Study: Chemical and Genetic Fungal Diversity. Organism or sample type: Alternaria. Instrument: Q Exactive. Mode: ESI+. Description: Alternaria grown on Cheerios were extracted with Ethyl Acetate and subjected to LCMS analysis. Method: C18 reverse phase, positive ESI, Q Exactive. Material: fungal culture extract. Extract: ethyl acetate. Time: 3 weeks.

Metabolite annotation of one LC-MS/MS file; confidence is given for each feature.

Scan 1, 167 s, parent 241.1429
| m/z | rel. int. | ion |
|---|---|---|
| 241.1441 | 138 | C13H21O4+ precursor |
| 223.1315 | 316 | C13H19O3+ (loss of H2O) |
| 223.0935 | 126 |  |
| 206.0802 | 106 |  |
| 205.1217 | 343 | C13H17O2+ (loss of 2 H2O) |
| 205.0857 | 150 |  |
| 202.1070 | 139 |  |
| 200.1456 | 144 |  |
| 200.1177 | 132 |  |
| 199.1156 | 664 |  |
| 198.1126 | 127 |  |
| 195.1375 | 226 | C12H19O2+ (loss of CH2O2) |
| 195.0990 | 228 |  |
| 181.0854 | 220 | C10H13O3+ (loss of C3H8O) |
| 177.1271 | 999 | C12H17O+ (loss of CH2O2 + H2O) |
| 177.0911 | 238 | C11H13O2+ (loss of C2H8O2) |
| 163.0750 | 257 | C10H11O2+ (loss of C3H10O2) |
| 159.1165 | 263 | C12H15+ (loss of CH6O4) |
| 152.0338 | 152 |  |
| 149.1323 | 324 | C11H17+ (loss of C2H4O4) |
| 149.0954 | 103 | C10H13O+ (loss of C3H8O3) |
| 137.0959 | 431 | C9H13O+ |
| 135.1166 | 328 | C10H15+ |
| 135.0803 | 362 | C9H11O+ |
| 133.1009 | 105 |  |
| 123.1166 | 177 | C9H15+ |
| 123.0803 | 152 | C8H11O+ |
| 121.1011 | 184 | C9H13+ |
| 121.0646 | 208 | C8H9O+ |
| 119.0854 | 346 | C9H11+ |
| 117.0696 | 488 | C9H9+ |
| 107.0853 | 237 | C8H11+ |
| 102.0913 | 113 |  |
| 95.0854 | 143 | C7H11+ |
| 93.0697 | 153 | C7H9+ |
| 81.0698 | 175 | C6H9+ |
Result: Likely formula C13H20O4 ([M+H]+, ion C13H21O4+). Estimated probability 0.94.

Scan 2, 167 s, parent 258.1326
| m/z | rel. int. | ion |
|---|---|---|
| 240.0944 | 38 |  |
| 239.0909 | 144 |  |
| 231.0645 | 65 |  |
| 225.0755 | 31 |  |
| 214.0789 | 71 |  |
| 213.0753 | 999 | C10H13O5+ (loss of C2H7N) |
| 208.1057 | 25 |  |
| 207.1011 | 114 |  |
| 203.0697 | 25 |  |
| 202.1072 | 40 |  |
| 196.0684 | 52 |  |
| 195.0649 | 974 | C10H11O4+ (loss of C2H9NO) |
| 193.1383 | 33 |  |
| 189.0905 | 75 |  |
| 181.0492 | 37 |  |
| 179.1064 | 36 |  |
| 179.0697 | 31 |  |
| 177.0906 | 66 | C11H13O2+ (loss of CH7NO3) |
| 167.0700 | 62 | C9H11O3+ (loss of C3H9NO2) |
| 165.0905 | 111 | C10H13O2+ (loss of C2H7NO3) |
| 165.0546 | 37 |  |
| 163.0729 | 46 |  |
| 161.0956 | 27 |  |
| 153.0544 | 63 | C8H9O3+ |
| 151.0732 | 42 |  |
| 147.0800 | 32 |  |
| 139.0389 | 26 |  |
| 135.0438 | 73 | C8H7O2+ |
| 123.1166 | 132 | C9H15+ |
| 123.0438 | 66 | C7H7O2+ |
| 116.1068 | 173 |  |
| 102.0912 | 129 |  |
| 99.0439 | 40 |  |
| 85.0282 | 31 |  |
| 81.0698 | 65 | C6H9+ |
| 76.0756 | 36 |  |
Result: Likely formula C12H16O5 ([M+NH4]+, ion C12H20NO5+). Estimated probability 0.94.

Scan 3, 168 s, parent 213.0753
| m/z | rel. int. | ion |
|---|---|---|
| 213.0754 | 235 | C10H13O5+ precursor |
| 196.0682 | 52 |  |
| 195.0648 | 999 | C10H11O4+ (loss of H2O) |
| 167.0701 | 115 | C9H11O3+ (loss of CH2O2) |
| 166.0576 | 31 |  |
| 165.0544 | 24 |  |
| 163.0386 | 61 | C9H7O3+ (loss of CH6O2) |
| 153.0543 | 146 | C8H9O3+ (loss of C2H4O2) |
| 139.0751 | 45 | C8H11O2+ (loss of C2H2O3) |
| 135.0438 | 133 | C8H7O2+ (loss of C2H6O3) |
| 125.0595 | 60 | C7H9O2+ (loss of C3H4O3) |
| 111.0801 | 14 |  |
| 109.0646 | 29 |  |
| 107.0489 | 33 |  |
| 101.0232 | 12 |  |
| 79.0541 | 24 |  |
Result: The ion is C10H13O5+. Estimated probability 1.00.

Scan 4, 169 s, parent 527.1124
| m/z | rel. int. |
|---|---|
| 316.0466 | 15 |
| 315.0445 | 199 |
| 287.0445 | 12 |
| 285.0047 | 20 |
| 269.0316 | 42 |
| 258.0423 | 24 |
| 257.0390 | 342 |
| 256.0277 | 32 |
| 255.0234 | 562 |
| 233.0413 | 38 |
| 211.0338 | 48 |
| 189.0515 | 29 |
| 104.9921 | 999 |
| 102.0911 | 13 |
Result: No confident match or formula.

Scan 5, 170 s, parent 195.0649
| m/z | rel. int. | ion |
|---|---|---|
| 195.0648 | 804 | C10H11O4+ precursor |
| 178.0858 | 88 |  |
| 177.1025 | 30 |  |
| 177.0543 | 58 | C10H9O3+ (loss of H2O) |
| 167.0699 | 281 | C9H11O3+ (loss of CO) |
| 165.0544 | 87 | C9H9O3+ (loss of CH2O) |
| 163.0386 | 330 | C9H7O3+ (loss of CH4O) |
| 157.0492 | 51 | C7H9O4+ (loss of C3H2) |
| 154.0589 | 34 |  |
| 153.0543 | 879 | C8H9O3+ (loss of C2H2O) |
| 150.0909 | 27 |  |
| 149.1070 | 38 |  |
| 149.0595 | 31 |  |
| 139.0751 | 259 | C8H11O2+ (loss of C2O2) |
| 136.0473 | 36 |  |
| 135.0438 | 999 | C8H7O2+ (loss of C2H4O2) |
| 131.9740 | 26 |  |
| 126.0627 | 32 |  |
| 125.0595 | 815 | C7H9O2+ (loss of C3H2O2) |
| 125.0231 | 90 | C6H5O3+ (loss of C4H6O) |
| 123.0438 | 58 | C7H7O2+ (loss of C3H4O2) |
| 121.0282 | 249 | C7H5O2+ (loss of C3H6O2) |
| 115.0387 | 37 |  |
| 113.9635 | 43 |  |
| 111.0802 | 173 | C7H11O+ (loss of C3O3) |
| 109.0646 | 295 | C7H9O+ (loss of C3H2O3) |
| 107.0489 | 419 | C7H7O+ (loss of C3H4O3) |
| 97.0646 | 128 | C6H9O+ (loss of C4H2O3) |
| 95.0490 | 64 | C6H7O+ |
| 91.0541 | 44 | C7H7+ |
| 83.0489 | 41 | C5H7O+ |
| 81.0697 | 78 | C6H9+ |
| 79.0541 | 424 | C6H7+ |
| 67.0542 | 36 |  |
| 57.0700 | 25 |  |
| 55.0180 | 39 |  |
Result: The ion is C10H11O4+. Estimated probability 1.00.

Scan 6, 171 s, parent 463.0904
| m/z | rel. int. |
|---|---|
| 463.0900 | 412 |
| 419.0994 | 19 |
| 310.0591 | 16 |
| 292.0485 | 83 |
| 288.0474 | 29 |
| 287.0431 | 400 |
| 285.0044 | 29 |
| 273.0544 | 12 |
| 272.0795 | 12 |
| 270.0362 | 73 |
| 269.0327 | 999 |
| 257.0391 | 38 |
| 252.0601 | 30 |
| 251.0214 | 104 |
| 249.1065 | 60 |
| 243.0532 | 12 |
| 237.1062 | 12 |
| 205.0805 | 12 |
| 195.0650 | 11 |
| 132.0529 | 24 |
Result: Unknown.

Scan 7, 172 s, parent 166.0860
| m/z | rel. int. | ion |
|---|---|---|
| 166.0857 | 56 | C9H12NO2+ precursor |
| 156.0732 | 25 |  |
| 155.0699 | 110 |  |
| 149.0958 | 12 |  |
| 149.0595 | 22 |  |
| 144.0252 | 25 |  |
| 143.9966 | 13 |  |
| 135.0439 | 26 |  |
| 133.0282 | 12 |  |
| 131.0489 | 39 |  |
| 125.0594 | 35 |  |
| 122.0359 | 41 |  |
| 121.1008 | 22 |  |
| 121.0839 | 57 |  |
| 121.0649 | 13 |  |
| 120.9805 | 22 |  |
| 120.0805 | 999 | C8H10N+ (loss of CH2O2) |
| 109.0645 | 14 |  |
| 107.0853 | 21 |  |
| 107.0489 | 36 |  |
| 103.0539 | 23 |  |
| 102.9700 | 38 |  |
| 95.0489 | 13 |  |
| 93.0697 | 19 |  |
| 91.0539 | 11 |  |
| 84.9595 | 128 |  |
| 81.0697 | 16 |  |
| 79.0541 | 33 |  |
Result: Likely formula C9H11NO2 ([M+H]+, ion C9H12NO2+). Estimated probability 0.95.
Possible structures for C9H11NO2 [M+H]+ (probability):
Phenylalanine, NC(Cc1ccccc1)C(=O)O 0.40
none of these 0.60

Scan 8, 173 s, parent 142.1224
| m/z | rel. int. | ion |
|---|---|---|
| 142.1224 | 802 | C8H16NO+ precursor |
| 131.9740 | 23 |  |
| 125.0956 | 15 |  |
| 125.0594 | 14 |  |
| 125.0231 | 70 |  |
| 124.0392 | 20 |  |
| 120.0234 | 87 |  |
| 115.0388 | 35 |  |
| 113.9634 | 40 |  |
| 100.0391 | 35 |  |
| 97.1010 | 30 |  |
| 97.0647 | 32 |  |
| 97.0283 | 28 |  |
| 97.0076 | 11 |  |
| 96.0441 | 10 |  |
| 95.0856 | 16 |  |
| 90.9476 | 13 |  |
| 84.0888 | 16 |  |
| 84.0807 | 14 |  |
| 83.0854 | 310 | C6H11+ (loss of C2H5NO) |
| 83.0490 | 18 |  |
| 81.0698 | 22 |  |
| 79.0541 | 11 |  |
| 72.9370 | 17 |  |
| 72.0806 | 14 |  |
| 71.0490 | 14 |  |
| 69.0697 | 14 |  |
| 61.0479 | 17 |  |
| 60.0445 | 999 | C2H6NO+ (loss of C6H10) |
| 55.0545 | 101 | C4H7+ (loss of C4H9NO) |
| 55.0180 | 17 |  |
Result: Likely formula C8H15NO ([M+H]+, ion C8H16NO+). Estimated probability 0.93.
Possible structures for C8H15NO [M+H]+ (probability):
N-Cyclohexylacetamide, CC(=O)NC1CCCCC1 0.47
none of these 0.53

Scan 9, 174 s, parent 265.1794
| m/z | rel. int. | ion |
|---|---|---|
| 265.1797 | 101 | C16H25O3+ precursor |
| 247.1691 | 47 | C16H23O2+ (loss of H2O) |
| 247.1325 | 59 |  |
| 229.1578 | 38 |  |
| 229.1220 | 36 |  |
| 223.1323 | 40 |  |
| 219.0648 | 43 |  |
| 211.1476 | 52 | C16H19+ (loss of 3 H2O) |
| 205.1215 | 59 | C13H17O2+ (loss of C3H8O) |
| 203.1062 | 77 | C13H15O2+ (loss of C3H10O) |
| 187.1111 | 39 |  |
| 185.1320 | 44 | C14H17+ (loss of C2H8O3) |
| 183.1165 | 52 | C14H15+ (loss of C2H10O3) |
| 173.1320 | 54 | C13H17+ (loss of C3H8O3) |
| 168.0778 | 152 | C9H12O3+• |
| 153.0907 | 158 | C9H13O2+ |
| 149.1321 | 81 | C11H17+ |
| 147.1165 | 152 | C11H15+ |
| 145.1009 | 85 | C11H13+ |
| 139.0388 | 72 | C7H7O3+ |
| 131.0854 | 44 | C10H11+ |
| 127.0751 | 40 | C7H11O2+ |
| 107.0853 | 68 | C8H11+ |
| 105.0697 | 61 | C8H9+ |
| 101.0596 | 999 | C5H9O2+ |
| 99.0439 | 151 | C5H7O2+ |
| 95.0490 | 169 | C6H7O+ |
| 83.0490 | 117 | C5H7O+ |
| 81.0697 | 66 | C6H9+ |
| 81.0334 | 37 |  |
| 79.0541 | 42 | C6H7+ |
| 71.0491 | 42 | C4H7O+ |
| 67.0542 | 40 | C5H7+ |
| 59.0493 | 48 | C3H7O+ |
| 57.0337 | 77 | C3H5O+ |
| 55.0545 | 38 |  |
Result: The ion is C16H25O3+. Estimated probability 0.99.

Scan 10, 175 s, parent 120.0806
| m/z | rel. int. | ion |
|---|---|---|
| 120.0806 | 999 | C8H10N+ precursor |
| 110.0600 | 12 |  |
| 105.0696 | 12 |  |
| 104.0576 | 8 |  |
| 103.0541 | 195 | C8H7+ (loss of NH3) |
| 95.0488 | 22 |  |
| 93.0697 | 199 | C7H9+ (loss of HCN) |
| 93.0332 | 12 |  |
| 92.0493 | 449 | C6H6N+ (loss of C2H4) |
| 91.0541 | 114 | C7H7+ (loss of CH3N) |
| 79.0541 | 59 | C6H7+ (loss of C2H3N) |
| 67.0543 | 13 |  |
| 65.0386 | 90 | C5H5+ (loss of C3H5N) |
| 55.0544 | 10 |  |
Result: The ion is C8H10N+. Estimated probability 1.00.

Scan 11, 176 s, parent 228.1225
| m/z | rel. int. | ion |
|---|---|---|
| 228.1227 | 237 | C11H18NO4+ precursor |
| 211.1155 | 58 |  |
| 210.1121 | 999 | C11H16NO3+ (loss of H2O) |
| 200.1279 | 33 |  |
| 192.1014 | 87 | C11H14NO2+ (loss of 2 H2O) |
| 182.1173 | 33 |  |
| 168.1015 | 347 | C9H14NO2+ (loss of C2H4O2) |
| 167.1063 | 39 |  |
| 167.0702 | 40 | C9H11O3+ (loss of C2H7NO) |
| 165.0889 | 61 |  |
| 164.1063 | 29 |  |
| 154.0859 | 43 | C8H12NO2+ (loss of C3H6O2) |
| 154.0496 | 51 | C7H8NO3+ (loss of C4H10O) |
| 151.0728 | 40 |  |
| 150.0907 | 37 |  |
| 149.0958 | 51 | C10H13O+ (loss of CH5NO3) |
| 143.1064 | 86 | C8H15O2+ (loss of C3H3NO2) |
| 142.0861 | 51 | C7H12NO2+ (loss of C4H6O2) |
| 142.0497 | 90 | C6H8NO3+ (loss of C5H10O) |
| 127.0751 | 25 |  |
| 125.0959 | 29 |  |
| 125.0231 | 118 | C6H5O3+ |
| 116.1068 | 42 | C6H14NO+ |
| 112.0755 | 70 | C6H10NO+ |
| 112.0392 | 44 | C5H6NO2+ |
| 109.0647 | 39 |  |
| 107.0853 | 34 |  |
| 99.0803 | 29 |  |
| 99.0439 | 88 | C5H7O2+ |
| 97.0283 | 26 |  |
| 86.0962 | 158 | C5H12N+ |
| 85.0283 | 41 | C4H5O2+ |
| 84.0807 | 80 | C5H10N+ |
| 81.0698 | 27 |  |
| 69.0698 | 142 | C5H9+ |
| 57.0701 | 37 |  |
Result: Likely formula C11H17NO4 ([M+H]+, ion C11H18NO4+). Estimated probability 0.81.

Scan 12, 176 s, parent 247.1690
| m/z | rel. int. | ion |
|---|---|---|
| 247.1687 | 441 | C16H23O2+ precursor |
| 229.1583 | 85 | C16H21O+ (loss of H2O) |
| 211.1482 | 27 |  |
| 206.1146 | 50 |  |
| 193.1216 | 27 |  |
| 185.1323 | 27 |  |
| 175.1113 | 48 | C12H15O+ (loss of C4H8O) |
| 173.1320 | 29 |  |
| 149.1322 | 294 | C11H17+ (loss of C5H6O2) |
| 147.1165 | 474 | C11H15+ |
| 145.1010 | 67 | C11H13+ |
| 136.0836 | 30 |  |
| 135.1164 | 64 | C10H15+ |
| 135.0802 | 753 | C9H11O+ |
| 133.1009 | 94 |  |
| 131.0853 | 69 | C10H11+ |
| 123.1165 | 47 | C9H15+ |
| 119.0853 | 74 | C9H11+ |
| 116.1068 | 37 |  |
| 109.0646 | 237 | C7H9O+ |
| 107.0853 | 159 | C8H11+ |
| 105.0697 | 237 | C8H9+ |
| 101.0596 | 33 |  |
| 99.0439 | 404 | C5H7O2+ |
| 97.0646 | 29 |  |
| 96.0523 | 35 |  |
| 95.0490 | 999 | C6H7O+ |
| 93.0697 | 62 | C7H9+ |
| 91.0541 | 77 | C7H7+ |
| 83.0490 | 263 | C5H7O+ |
| 81.0697 | 98 | C6H9+ |
| 81.0334 | 139 | C5H5O+ |
| 79.0541 | 127 | C6H7+ |
| 67.0542 | 160 | C5H7+ |
| 58.0653 | 30 |  |
| 55.0545 | 32 |  |
Result: The ion is C16H23O2+. Estimated probability 1.00.

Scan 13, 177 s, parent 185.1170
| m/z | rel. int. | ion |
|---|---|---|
| 185.1168 | 308 | C10H17O3+ precursor |
| 168.1099 | 43 |  |
| 167.1063 | 584 | C10H15O2+ (loss of H2O) |
| 167.0701 | 30 |  |
| 166.1223 | 123 |  |
| 150.0993 | 15 |  |
| 149.0958 | 189 | C10H13O+ (loss of 2 H2O) |
| 139.1114 | 90 | C9H15O+ (loss of CH2O2) |
| 139.0751 | 54 | C8H11O2+ (loss of C2H6O) |
| 131.0853 | 42 | C10H11+ (loss of 3 H2O) |
| 126.0627 | 14 |  |
| 125.0594 | 134 | C7H9O2+ (loss of C3H8O) |
| 124.1199 | 22 |  |
| 123.1165 | 183 | C9H15+ (loss of CH2O3) |
| 123.0802 | 58 | C8H11O+ (loss of C2H6O2) |
| 122.1042 | 69 |  |
| 121.1009 | 999 | C9H13+ (loss of CH2O2 + H2O) |
| 111.0439 | 49 | C6H7O2+ (loss of C4H10O) |
| 107.0854 | 33 |  |
| 102.0912 | 288 |  |
| 102.0548 | 264 |  |
| 97.0646 | 40 |  |
| 95.0853 | 63 | C7H11+ (loss of C3H6O3) |
| 93.0697 | 234 | C7H9+ (loss of C3H8O3) |
| 85.0646 | 34 |  |
| 85.0282 | 152 | C4H5O2+ |
| 84.9596 | 31 |  |
| 83.0490 | 17 |  |
| 82.0730 | 21 |  |
| 81.0697 | 446 | C6H9+ |
| 79.0541 | 142 | C6H7+ |
| 69.0697 | 15 |  |
| 67.0542 | 126 | C5H7+ |
| 57.0701 | 312 | C4H9+ |
| 57.0337 | 18 |  |
| 55.0544 | 21 |  |
Result: Likely formula C10H16O3 ([M+H]+, ion C10H17O3+). Estimated probability 0.92.

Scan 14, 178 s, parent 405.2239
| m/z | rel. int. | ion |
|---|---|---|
| 405.2241 | 999 | C21H34NaO6+ precursor |
| 388.2165 | 136 |  |
| 387.2131 | 907 | C21H32NaO5+ (loss of H2O) |
| 362.1899 | 27 |  |
| 341.2081 | 35 |  |
| 265.1765 | 32 |  |
| 264.1653 | 22 |  |
| 258.0914 | 22 |  |
| 248.1697 | 31 |  |
| 247.1664 | 299 | C14H24NaO2+ |
| 185.0786 | 10 |  |
| 184.0755 | 13 |  |
| 163.0362 | 25 |  |
| 86.0962 | 10 |  |
Result: Likely formula C21H34O6 ([M+Na]+, ion C21H34NaO6+). Class: Prenol lipids. Estimated probability 0.95.

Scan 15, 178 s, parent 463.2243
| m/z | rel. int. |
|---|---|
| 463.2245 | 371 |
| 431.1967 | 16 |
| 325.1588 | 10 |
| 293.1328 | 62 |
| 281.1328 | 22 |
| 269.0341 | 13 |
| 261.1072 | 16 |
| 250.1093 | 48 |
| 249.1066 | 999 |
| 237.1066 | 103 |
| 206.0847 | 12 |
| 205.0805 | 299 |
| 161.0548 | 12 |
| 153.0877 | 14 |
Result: No confident match or formula.

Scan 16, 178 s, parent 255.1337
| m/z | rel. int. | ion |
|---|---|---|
| 255.1337 | 999 | C12H19N2O4+ precursor |
| 238.1069 | 147 | C12H16NO4+ (loss of NH3) |
| 237.1106 | 43 |  |
| 227.1385 | 137 | C11H19N2O3+ (loss of CO) |
| 219.1013 | 74 |  |
| 214.0410 | 19 |  |
| 211.1438 | 26 | C11H19N2O2+ (loss of CO2) |
| 211.1155 | 26 |  |
| 210.1121 | 463 | C11H16NO3+ (loss of CH3NO) |
| 209.1283 | 100 | C11H17N2O2+ (loss of CH2O2) |
| 209.1142 | 31 |  |
| 201.0907 | 24 |  |
| 198.1122 | 202 | C10H16NO3+ (loss of C2H3NO) |
| 198.0632 | 56 | C8H10N2O4+• |
| 191.1063 | 142 |  |
| 182.1173 | 58 | C10H16NO2+ (loss of C2H3NO2) |
| 182.0442 | 15 |  |
| 180.1015 | 55 | C10H14NO2+ (loss of C2H5NO2) |
| 177.0907 | 31 | C11H13O2+ (loss of CH6N2O2) |
| 173.0957 | 76 |  |
| 164.1066 | 35 | C10H14NO+ (loss of C2H5NO3) |
| 163.1116 | 18 |  |
| 159.0803 | 16 |  |
| 156.1016 | 20 | C8H14NO2+ (loss of C4H5NO2) |
| 153.0910 | 14 |  |
| 152.1067 | 14 |  |
| 150.1275 | 43 | C10H16N+ |
| 145.1009 | 23 | C11H13+ |
| 142.0497 | 64 | C6H8NO3+ |
| 138.1274 | 23 | C9H16N+ |
| 131.0853 | 20 | C10H11+ |
| 107.0856 | 13 |  |
| 100.0391 | 28 | C4H6NO2+ |
| 99.0439 | 21 | C5H7O2+ |
| 94.0649 | 20 | C6H8N+ |
| 86.0963 | 18 |  |
Result: Likely formula C12H18N2O4 ([M+H]+, ion C12H19N2O4+). Estimated probability 0.86.

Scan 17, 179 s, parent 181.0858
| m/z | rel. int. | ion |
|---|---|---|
| 181.0849 | 999 | C10H13O3+ precursor |
| 164.0690 | 88 |  |
| 163.0749 | 370 | C10H11O2+ (loss of H2O) |
| 157.0476 | 45 |  |
| 152.1067 | 74 |  |
| 152.0700 | 41 |  |
| 139.0751 | 62 | C8H11O2+ (loss of C2H2O) |
| 139.0388 | 82 | C7H7O3+ (loss of C3H6) |
| 137.1073 | 37 |  |
| 137.0597 | 60 | C8H9O2+ (loss of C2H4O) |
| 136.0750 | 39 |  |
| 135.1164 | 39 |  |
| 135.0914 | 58 |  |
| 135.0803 | 189 | C9H11O+ (loss of CH2O2) |
| 121.1009 | 123 |  |
| 121.0758 | 42 |  |
| 121.0647 | 136 | C8H9O+ (loss of C2H4O2) |
| 120.0442 | 68 |  |
| 117.0695 | 38 | C9H9+ (loss of CH2O2 + H2O) |
| 113.9634 | 44 |  |
| 111.9682 | 42 |  |
| 111.0439 | 42 | C6H7O2+ (loss of C4H6O) |
| 107.0854 | 105 | C8H11+ (loss of C2H2O3) |
| 107.0490 | 40 | C7H7O+ (loss of C3H6O2) |
| 98.0599 | 58 |  |
| 97.0646 | 37 | C6H9O+ (loss of C4H4O2) |
| 97.0283 | 45 | C5H5O2+ (loss of C5H8O) |
| 95.0854 | 48 | C7H11+ (loss of C3H2O3) |
| 95.0490 | 110 | C6H7O+ (loss of C4H6O2) |
| 93.0697 | 156 | C7H9+ (loss of C3H4O3) |
| 81.0698 | 142 | C6H9+ |
| 79.0541 | 94 | C6H7+ |
| 69.0335 | 53 | C4H5O+ |
| 67.0542 | 52 | C5H7+ |
| 57.0701 | 47 | C4H9+ |
| 55.0544 | 38 | C4H7+ |
Result: The ion is C10H13O3+. Estimated probability 1.00.

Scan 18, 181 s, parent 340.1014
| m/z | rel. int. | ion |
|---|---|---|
| 323.1199 | 82 |  |
| 323.0751 | 270 | C15H15O8+ (loss of NH3) |
| 306.0680 | 70 |  |
| 305.0649 | 785 | C15H13O7+ (loss of H2O + NH3) |
| 298.2736 | 133 |  |
| 280.2640 | 65 |  |
| 270.0642 | 48 |  |
| 264.0569 | 81 |  |
| 263.0546 | 999 | C13H11O6+ (loss of C2H7NO2) |
| 242.0966 | 51 |  |
| 233.0809 | 39 |  |
| 221.0441 | 208 | C11H9O5+ |
| 219.0648 | 330 | C12H11O4+ |
| 210.1123 | 35 |  |
| 197.1284 | 143 |  |
| 193.0974 | 206 |  |
| 193.0493 | 45 | C10H9O4+ |
| 191.0699 | 44 | C11H11O3+ |
| 173.0817 | 59 |  |
| 165.1020 | 41 |  |
| 164.1070 | 35 |  |
| 136.1122 | 46 |  |
| 136.0753 | 58 |  |
| 129.0658 | 40 |  |
| 116.0704 | 900 |  |
| 97.1012 | 40 |  |
| 97.0395 | 41 |  |
| 95.0854 | 46 | C7H11+ |
| 93.0697 | 34 |  |
| 86.0962 | 112 |  |
| 84.0441 | 55 |  |
| 83.0855 | 43 | C6H11+ |
| 81.0695 | 54 | C6H9+ |
| 70.0650 | 167 |  |
| 69.0698 | 66 | C5H9+ |
| 60.0445 | 68 |  |
Result: The ion is C15H18NO8+. Estimated probability 1.00.
